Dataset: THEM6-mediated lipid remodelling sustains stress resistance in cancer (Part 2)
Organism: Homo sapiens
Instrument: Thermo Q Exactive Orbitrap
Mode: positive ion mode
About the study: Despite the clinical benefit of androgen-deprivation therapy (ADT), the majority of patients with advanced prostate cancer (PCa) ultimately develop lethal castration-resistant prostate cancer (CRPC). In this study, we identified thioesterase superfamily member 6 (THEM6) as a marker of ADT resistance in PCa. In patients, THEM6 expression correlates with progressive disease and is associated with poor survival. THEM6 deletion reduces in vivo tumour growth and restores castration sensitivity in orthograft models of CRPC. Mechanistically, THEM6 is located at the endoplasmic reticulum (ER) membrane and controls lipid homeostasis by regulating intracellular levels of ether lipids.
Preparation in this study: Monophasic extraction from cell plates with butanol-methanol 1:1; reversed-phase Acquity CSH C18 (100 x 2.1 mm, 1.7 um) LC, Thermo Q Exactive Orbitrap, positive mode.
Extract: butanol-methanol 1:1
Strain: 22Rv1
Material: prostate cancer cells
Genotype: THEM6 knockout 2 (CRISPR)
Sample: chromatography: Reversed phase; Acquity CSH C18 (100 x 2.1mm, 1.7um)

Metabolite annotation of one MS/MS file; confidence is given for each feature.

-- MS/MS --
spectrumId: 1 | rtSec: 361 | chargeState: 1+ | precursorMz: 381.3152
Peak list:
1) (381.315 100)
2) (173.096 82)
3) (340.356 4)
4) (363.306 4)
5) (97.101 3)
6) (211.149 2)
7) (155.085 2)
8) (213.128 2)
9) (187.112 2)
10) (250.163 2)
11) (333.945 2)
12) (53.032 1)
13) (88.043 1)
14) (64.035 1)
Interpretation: Level 4: C27H41O+.
Peak assignments: 173.096 C12H13O+ | 363.306 C27H39+ loss of H2O | 381.315 C27H41O+ precursor

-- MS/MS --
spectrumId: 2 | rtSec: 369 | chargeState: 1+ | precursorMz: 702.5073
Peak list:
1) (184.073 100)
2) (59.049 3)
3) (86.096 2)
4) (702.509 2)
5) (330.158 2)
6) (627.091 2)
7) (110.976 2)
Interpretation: PC 30:2, C38H72NO8P, [M+H]+; phosphatidylcholine by its class-specific fragments.
Peak assignments: 184.073 C5H15NO4P+ | 702.509 C38H73NO8P+ precursor

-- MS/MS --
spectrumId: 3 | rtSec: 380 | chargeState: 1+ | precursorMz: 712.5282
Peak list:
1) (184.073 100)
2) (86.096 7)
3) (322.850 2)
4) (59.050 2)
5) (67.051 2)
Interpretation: [M+H]+ of PC O-32:4, C40H74NO7P (rule-based lipid annotation).
Peak assignments: 86.096 C5H12N+ | 184.073 C5H15NO4P+

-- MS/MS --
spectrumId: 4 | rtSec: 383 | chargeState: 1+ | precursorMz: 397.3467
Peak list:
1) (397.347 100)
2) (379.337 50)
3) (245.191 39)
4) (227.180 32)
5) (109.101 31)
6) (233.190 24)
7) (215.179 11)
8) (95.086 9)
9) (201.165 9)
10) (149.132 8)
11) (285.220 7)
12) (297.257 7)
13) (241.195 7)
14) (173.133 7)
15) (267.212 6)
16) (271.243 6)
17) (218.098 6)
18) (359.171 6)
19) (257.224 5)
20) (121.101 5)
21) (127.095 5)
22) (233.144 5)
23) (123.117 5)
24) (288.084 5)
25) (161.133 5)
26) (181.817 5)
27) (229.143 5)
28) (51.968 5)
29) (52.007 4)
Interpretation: Ion formula C28H45O+; adduct and structure open. Confidence 1.00.
Peak assignments: 95.086 C7H11+ | 109.101 C8H13+ | 121.101 C9H13+ | 123.117 C9H15+ | 149.132 C11H17+ | 161.133 C12H17+ | 173.133 C13H17+ | 201.165 C15H21+ | 215.179 C16H23+ | 227.180 C17H23+ | 233.190 C16H25O+ | 241.195 C18H25+ | 245.191 C17H25O+ | 271.243 C20H31+ | 297.257 C22H33+ | 379.337 C28H43+ loss of H2O | 397.347 C28H45O+ precursor

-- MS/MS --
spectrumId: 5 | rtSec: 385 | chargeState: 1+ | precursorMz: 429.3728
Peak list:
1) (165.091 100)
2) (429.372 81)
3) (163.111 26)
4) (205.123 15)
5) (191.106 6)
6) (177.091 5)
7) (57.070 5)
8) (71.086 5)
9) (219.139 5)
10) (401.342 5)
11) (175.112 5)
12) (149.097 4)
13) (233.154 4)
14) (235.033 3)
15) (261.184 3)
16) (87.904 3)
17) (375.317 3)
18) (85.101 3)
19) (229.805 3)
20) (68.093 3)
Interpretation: Ion formula C29H49O2+; adduct and structure open. Class: Prenol lipids. Confidence 0.99.
Peak assignments: 57.070 C4H9+ | 71.086 C5H11+ | 149.097 C10H13O+ | 163.111 C11H15O+ | 165.091 C10H13O2+ | 175.112 C12H15O+ | 177.091 C11H13O2+ | 191.106 C12H15O2+ | 205.123 C13H17O2+ | 219.139 C14H19O2+ | 233.154 C15H21O2+ | 401.342 C27H45O2+ loss of C2H4 | 429.372 C29H49O2+ precursor

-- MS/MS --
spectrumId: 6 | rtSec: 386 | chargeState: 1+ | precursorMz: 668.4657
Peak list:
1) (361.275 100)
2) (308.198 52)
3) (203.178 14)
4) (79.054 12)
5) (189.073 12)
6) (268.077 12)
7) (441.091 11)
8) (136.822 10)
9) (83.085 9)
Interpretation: Ion formula C37H67NO7P+; adduct and structure open. Class: Glycerophospholipids. Confidence 1.00.
Peak assignments: 79.054 C6H7+ | 83.085 C6H11+ | 308.198 C14H31NO4P+ | 361.275 C23H37O3+

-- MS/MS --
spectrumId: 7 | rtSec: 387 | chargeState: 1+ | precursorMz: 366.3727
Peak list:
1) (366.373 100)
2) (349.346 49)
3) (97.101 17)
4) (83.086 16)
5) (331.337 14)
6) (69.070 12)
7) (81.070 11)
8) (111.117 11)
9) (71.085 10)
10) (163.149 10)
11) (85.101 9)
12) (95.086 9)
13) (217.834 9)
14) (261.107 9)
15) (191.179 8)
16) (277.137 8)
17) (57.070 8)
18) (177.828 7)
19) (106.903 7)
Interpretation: Ion formula C24H48NO+; adduct and structure open. Confidence 1.00.
Peak assignments: 57.070 C4H9+ | 69.070 C5H9+ | 71.085 C5H11+ | 81.070 C6H9+ | 83.086 C6H11+ | 85.101 C6H13+ | 95.086 C7H11+ | 97.101 C7H13+ | 111.117 C8H15+ | 163.149 C12H19+ | 191.179 C14H23+ | 331.337 C24H43+ loss of H2O + NH3 | 349.346 C24H45O+ loss of NH3 | 366.373 C24H48NO+ precursor

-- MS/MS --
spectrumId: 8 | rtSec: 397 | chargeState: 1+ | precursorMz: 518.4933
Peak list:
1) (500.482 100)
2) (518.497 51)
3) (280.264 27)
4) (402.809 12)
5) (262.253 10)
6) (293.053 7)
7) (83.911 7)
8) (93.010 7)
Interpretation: Best ion formula, uncertain: C34H64NO2+. Confidence 0.75.
Peak assignments: 262.253 C18H32N+ | 280.264 C18H34NO+ | 500.482 C34H62NO+ loss of H2O | 518.497 C34H64NO2+ precursor

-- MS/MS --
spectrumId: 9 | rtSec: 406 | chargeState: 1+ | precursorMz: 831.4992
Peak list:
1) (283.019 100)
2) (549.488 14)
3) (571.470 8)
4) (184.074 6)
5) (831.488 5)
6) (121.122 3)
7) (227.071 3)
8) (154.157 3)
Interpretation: Ion C41H77NaO13P+, likely [M+Na]+ of C41H77O13P; structure open. Confidence 0.99.
Peak assignments: 283.019 C6H13NaO9P+ | 571.470 C35H64NaO4+

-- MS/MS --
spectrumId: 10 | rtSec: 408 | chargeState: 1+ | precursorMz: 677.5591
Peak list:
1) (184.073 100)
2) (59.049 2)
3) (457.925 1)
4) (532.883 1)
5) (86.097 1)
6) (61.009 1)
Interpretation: Lipid: SM 32:0;O2 (C37H77N2O6P, [M+H]+).
Peak assignments: 184.073 C5H15NO4P+

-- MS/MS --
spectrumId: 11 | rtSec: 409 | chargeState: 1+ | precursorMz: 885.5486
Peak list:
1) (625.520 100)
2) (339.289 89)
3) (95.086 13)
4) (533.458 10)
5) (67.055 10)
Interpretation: Ion C47H82O13P+, likely [M+H]+ of C47H81O13P; structure open. Confidence 0.91.
Peak assignments: 67.055 C5H7+ | 95.086 C7H11+ | 339.289 C21H39O3+ | 533.458 C34H61O4+ | 625.520 C41H69O4+

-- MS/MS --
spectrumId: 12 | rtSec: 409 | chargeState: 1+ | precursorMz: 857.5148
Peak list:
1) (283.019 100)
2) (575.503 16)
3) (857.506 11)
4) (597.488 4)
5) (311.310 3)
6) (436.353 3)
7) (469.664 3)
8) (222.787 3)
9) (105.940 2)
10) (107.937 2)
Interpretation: Ion C43H79NaO13P+, likely [M+Na]+ of C43H79O13P; structure open. Confidence 0.96.
Peak assignments: 283.019 C6H13NaO9P+ | 857.506 C43H79NaO13P+ precursor

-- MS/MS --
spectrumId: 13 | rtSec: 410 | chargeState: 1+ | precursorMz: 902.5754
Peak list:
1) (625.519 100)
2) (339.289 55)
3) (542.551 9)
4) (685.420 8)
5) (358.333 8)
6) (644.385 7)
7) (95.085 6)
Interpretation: Lipid: PI 38:5 (C47H81O13P, [M+NH4]+).
Peak assignments: 95.085 C7H11+ | 339.289 C21H39O3+ | 358.333 C21H44NO3+ | 542.551 C34H72NO3+

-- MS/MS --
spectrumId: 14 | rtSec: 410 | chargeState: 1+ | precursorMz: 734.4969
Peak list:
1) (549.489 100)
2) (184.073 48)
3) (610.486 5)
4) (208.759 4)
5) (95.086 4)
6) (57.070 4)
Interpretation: phosphatidylserine; PS 32:1; C38H72NO10P; [M+H]+.
Peak assignments: 95.086 C7H11+ | 549.489 C35H65O4+

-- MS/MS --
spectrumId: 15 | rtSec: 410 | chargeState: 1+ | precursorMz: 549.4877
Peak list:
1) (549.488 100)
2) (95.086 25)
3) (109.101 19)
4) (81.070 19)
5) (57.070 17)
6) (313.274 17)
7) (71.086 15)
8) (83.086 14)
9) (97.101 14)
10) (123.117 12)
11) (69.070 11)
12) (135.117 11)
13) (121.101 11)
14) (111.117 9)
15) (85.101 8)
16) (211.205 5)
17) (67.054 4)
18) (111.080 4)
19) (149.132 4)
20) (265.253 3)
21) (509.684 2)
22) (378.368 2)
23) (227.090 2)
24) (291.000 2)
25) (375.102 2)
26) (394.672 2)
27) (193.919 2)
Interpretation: Ion formula C35H65O4+; adduct and structure open. Confidence 0.99. Co-elutes with 14, which gives this ion as a fragment: possibly formed in the source.
Peak assignments: 57.070 C4H9+ | 67.054 C5H7+ | 69.070 C5H9+ | 71.086 C5H11+ | 81.070 C6H9+ | 83.086 C6H11+ | 85.101 C6H13+ | 95.086 C7H11+ | 97.101 C7H13+ | 109.101 C8H13+ | 111.080 C7H11O+ | 111.117 C8H15+ | 121.101 C9H13+ | 123.117 C9H15+ | 135.117 C10H15+ | 149.132 C11H17+ | 211.205 C14H27O+ | 265.253 C18H33O+ | 313.274 C19H37O3+ | 549.488 C35H65O4+ precursor

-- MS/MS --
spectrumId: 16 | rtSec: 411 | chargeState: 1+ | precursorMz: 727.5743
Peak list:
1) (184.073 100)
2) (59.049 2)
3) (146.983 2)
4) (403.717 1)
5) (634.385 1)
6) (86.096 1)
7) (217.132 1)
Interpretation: Fragments are those of a sphingomyelin. Mass fits SM 36:3;O2, C41H79N2O6P, as [M+H]+.
Peak assignments: 184.073 C5H15NO4P+

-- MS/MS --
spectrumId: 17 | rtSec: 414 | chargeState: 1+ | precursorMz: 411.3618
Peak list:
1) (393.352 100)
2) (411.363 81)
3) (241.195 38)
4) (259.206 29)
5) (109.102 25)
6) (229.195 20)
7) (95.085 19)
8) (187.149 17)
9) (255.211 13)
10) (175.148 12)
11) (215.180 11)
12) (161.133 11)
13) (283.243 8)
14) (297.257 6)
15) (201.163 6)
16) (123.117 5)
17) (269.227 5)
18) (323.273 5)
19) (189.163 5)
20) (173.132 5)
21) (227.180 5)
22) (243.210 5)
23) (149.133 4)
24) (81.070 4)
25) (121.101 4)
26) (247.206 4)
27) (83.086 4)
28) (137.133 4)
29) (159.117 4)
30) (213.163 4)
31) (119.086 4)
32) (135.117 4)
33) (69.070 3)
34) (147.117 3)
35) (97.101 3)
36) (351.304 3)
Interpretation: Ion formula C29H47O+; adduct and structure open. Class: Steroids and steroid derivatives. Confidence 0.97.
Peak assignments: 81.070 C6H9+ | 83.086 C6H11+ | 95.085 C7H11+ | 109.102 C8H13+ | 121.101 C9H13+ | 123.117 C9H15+ | 149.133 C11H17+ | 161.133 C12H17+ | 173.132 C13H17+ | 175.148 C13H19+ | 187.149 C14H19+ | 189.163 C14H21+ | 201.163 C15H21+ | 215.180 C16H23+ | 227.180 C17H23+ | 229.195 C17H25+ | 241.195 C18H25+ | 247.206 C17H27O+ | 255.211 C19H27+ | 259.206 C18H27O+ | 269.227 C20H29+ | 283.243 C21H31+ | 297.257 C22H33+ | 323.273 C24H35+ loss of C5H12O | 393.352 C29H45+ loss of H2O | 411.363 C29H47O+ precursor

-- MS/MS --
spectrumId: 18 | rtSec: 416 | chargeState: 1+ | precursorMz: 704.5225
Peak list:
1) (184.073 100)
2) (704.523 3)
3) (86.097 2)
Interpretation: Ion C38H75NO8P+, likely [M+H]+ of C38H74NO8P; structure open. Class: Glycerophospholipids. Confidence 1.00.
Peak assignments: 184.073 C5H15NO4P+ | 704.523 C38H75NO8P+ precursor
